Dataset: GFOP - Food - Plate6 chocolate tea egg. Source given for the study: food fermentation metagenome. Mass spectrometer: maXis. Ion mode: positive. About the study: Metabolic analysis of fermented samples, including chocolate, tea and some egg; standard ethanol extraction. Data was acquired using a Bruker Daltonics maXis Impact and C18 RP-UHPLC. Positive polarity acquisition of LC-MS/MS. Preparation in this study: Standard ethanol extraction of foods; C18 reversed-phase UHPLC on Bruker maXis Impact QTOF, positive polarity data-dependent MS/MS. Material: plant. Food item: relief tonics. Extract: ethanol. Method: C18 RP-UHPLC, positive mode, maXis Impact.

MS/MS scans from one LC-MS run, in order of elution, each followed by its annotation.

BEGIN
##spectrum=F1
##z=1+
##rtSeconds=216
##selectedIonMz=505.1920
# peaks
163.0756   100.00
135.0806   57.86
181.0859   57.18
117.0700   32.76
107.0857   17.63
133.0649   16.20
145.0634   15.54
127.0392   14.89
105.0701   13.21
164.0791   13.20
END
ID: Ion formula C22H33O13+; adduct and structure open.
Peak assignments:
105.0701 C8H9+
107.0857 C8H11+
117.0700 C9H9+
127.0392 C6H7O3+
133.0649 C9H9O+
135.0806 C9H11O+
163.0756 C10H11O2+
181.0859 C10H13O3+

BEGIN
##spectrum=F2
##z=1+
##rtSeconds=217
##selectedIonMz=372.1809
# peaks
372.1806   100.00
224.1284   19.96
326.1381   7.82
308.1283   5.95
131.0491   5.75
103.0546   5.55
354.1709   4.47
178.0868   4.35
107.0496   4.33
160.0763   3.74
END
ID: C21H26NO5+; most likely C21H25NO5 as [M+H]+. No structure assigned.
Peak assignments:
103.0546 C8H7+
107.0496 C7H7O+
131.0491 C9H7O+
160.0763 C10H10NO+
178.0868 C10H12NO2+
224.1284 C12H18NO3+
308.1283 C19H18NO3+ (C2H8O2 lost)
326.1381 C19H20NO4+ (C2H6O lost)
354.1709 C21H24NO4+ (H2O lost)
372.1806 precursor

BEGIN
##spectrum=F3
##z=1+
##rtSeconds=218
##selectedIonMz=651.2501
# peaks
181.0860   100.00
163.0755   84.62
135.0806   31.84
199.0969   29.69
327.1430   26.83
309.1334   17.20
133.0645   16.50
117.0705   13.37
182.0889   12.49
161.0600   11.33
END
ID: Ion formula C28H43O17+; adduct and structure open.
Peak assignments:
117.0705 C9H9+
133.0645 C9H9O+
135.0806 C9H11O+
161.0600 C10H9O2+
163.0755 C10H11O2+
181.0860 C10H13O3+
199.0969 C10H15O4+
309.1334 C16H21O6+

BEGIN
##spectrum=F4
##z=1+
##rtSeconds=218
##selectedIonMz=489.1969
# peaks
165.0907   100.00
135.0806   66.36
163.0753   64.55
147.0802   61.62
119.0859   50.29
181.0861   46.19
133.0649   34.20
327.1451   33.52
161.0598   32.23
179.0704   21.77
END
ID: Ion formula C22H33O12+; adduct and structure open.
Peak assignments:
119.0859 C9H11+
133.0649 C9H9O+
135.0806 C9H11O+
147.0802 C10H11O+
161.0598 C10H9O2+
163.0753 C10H11O2+
165.0907 C10H13O2+
179.0704 C10H11O3+
181.0861 C10H13O3+
327.1451 C16H23O7+

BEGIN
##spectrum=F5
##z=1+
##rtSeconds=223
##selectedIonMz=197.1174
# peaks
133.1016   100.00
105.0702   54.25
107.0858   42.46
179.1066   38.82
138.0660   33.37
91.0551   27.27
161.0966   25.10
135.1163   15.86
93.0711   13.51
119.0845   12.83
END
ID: C11H16O3, seen as [M+H]+. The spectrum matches Loliolide, CC1(C)CC(O)CC2(C)OC(=O)C=C12 (MSI level 2).
Peak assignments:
91.0551 C7H7+
105.0702 C8H9+ (C3H8O3 lost)
107.0858 C8H11+ (C3H6O3 lost)
133.1016 C10H13+ (CH2O2 + H2O lost)
135.1163 C10H15+ (CH2O3 lost)
161.0966 C11H13O+ (2 H2O lost)
179.1066 C11H15O2+ (H2O lost)

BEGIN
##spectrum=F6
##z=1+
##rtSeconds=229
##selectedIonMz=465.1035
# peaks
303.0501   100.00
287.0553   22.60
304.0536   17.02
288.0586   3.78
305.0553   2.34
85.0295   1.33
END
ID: Ion formula C21H21O12+; adduct and structure open.
Peak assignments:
287.0553 C15H11O6+
303.0501 C15H11O7+

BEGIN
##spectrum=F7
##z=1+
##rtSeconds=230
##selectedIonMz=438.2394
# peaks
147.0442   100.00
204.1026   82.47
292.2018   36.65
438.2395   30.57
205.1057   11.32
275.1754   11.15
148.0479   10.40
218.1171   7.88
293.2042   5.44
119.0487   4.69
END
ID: Putatively Dicoumaroyl Spermidine (C25H31N3O4, [M+H]+): O=C(C=Cc1ccc(O)cc1)NCCCCNCCCNC(=O)C=Cc1ccc(O)cc1.
Peak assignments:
119.0487 C8H7O+
147.0442 C9H7O2+ coumaroyl acylium
204.1026 C12H14NO2+
275.1754 C16H23N2O2+
292.2018 C16H26N3O2+
438.2395 precursor

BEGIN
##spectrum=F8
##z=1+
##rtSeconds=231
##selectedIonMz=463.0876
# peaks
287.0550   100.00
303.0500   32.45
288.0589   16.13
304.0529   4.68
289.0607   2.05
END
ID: Ion formula C21H19O12+; adduct and structure open.
Ranked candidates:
O=C(O)C1OC(Oc2cc3c(O)cc(O)cc3[o+]c2-c2ccc(O)c(O)c2)C(O)C(O)C1O as [M]+ 10%
O=C(O)C1OC(Oc2cc(O)c3cc(O)c(-c4ccc(O)c(O)c4)[o+]c3c2)C(O)C(O)C1O as [M]+ 5%
Luteolin 7-glucuronide, O=C(O)C1OC(Oc2cc(O)c3c(=O)cc(-c4ccc(O)c(O)c4)oc3c2)C(O)C(O)C1O as [M+H]+ 4%
something else 81%
Peak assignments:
287.0550 C15H11O6+
303.0500 C15H11O7+
